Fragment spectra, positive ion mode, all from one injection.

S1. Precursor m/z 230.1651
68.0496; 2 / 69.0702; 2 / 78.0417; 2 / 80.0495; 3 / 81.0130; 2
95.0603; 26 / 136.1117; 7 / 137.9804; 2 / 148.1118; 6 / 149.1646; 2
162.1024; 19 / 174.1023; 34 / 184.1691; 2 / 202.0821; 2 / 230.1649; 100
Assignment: Ion C14H20N3+, likely [M+H]+ of C14H19N3; structure open. Estimated probability 0.87. Retention time: 3.6 min.
Assigned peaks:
68.0496 C4H6N+
69.0702 C5H9+
80.0495 C5H6N+
95.0603 C5H7N2+
136.1117 C9H14N+
148.1118 C10H14N+
162.1024 C9H12N3+
174.1023 C10H12N3+
230.1649 C14H20N3+ (precursor)

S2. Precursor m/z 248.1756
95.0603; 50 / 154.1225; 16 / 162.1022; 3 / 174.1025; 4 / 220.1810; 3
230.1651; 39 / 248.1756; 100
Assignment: Ion C14H22N3O+, likely [M+H]+ of C14H21N3O; structure open. Estimated probability 0.76. Retention time: 3.5 min.
Assigned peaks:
95.0603 C5H7N2+
154.1225 C9H16NO+
162.1022 C9H12N3+
174.1025 C10H12N3+
220.1810 C13H22N3+
230.1651 C14H20N3+
248.1756 C14H22N3O+ (precursor)

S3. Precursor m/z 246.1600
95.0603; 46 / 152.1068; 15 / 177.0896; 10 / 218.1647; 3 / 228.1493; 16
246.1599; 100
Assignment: Composition C14H20N3O+; not identified further. Estimated probability 0.98. Retention time: 3.4 min.
Assigned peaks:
95.0603 C5H7N2+
152.1068 C9H14NO+
177.0896 C9H11N3O+•
218.1647 C13H20N3+
228.1493 C14H18N3+
246.1599 C14H20N3O+ (precursor)

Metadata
Source given for the study: environmental samples
Acquired on: Q Exactive
Study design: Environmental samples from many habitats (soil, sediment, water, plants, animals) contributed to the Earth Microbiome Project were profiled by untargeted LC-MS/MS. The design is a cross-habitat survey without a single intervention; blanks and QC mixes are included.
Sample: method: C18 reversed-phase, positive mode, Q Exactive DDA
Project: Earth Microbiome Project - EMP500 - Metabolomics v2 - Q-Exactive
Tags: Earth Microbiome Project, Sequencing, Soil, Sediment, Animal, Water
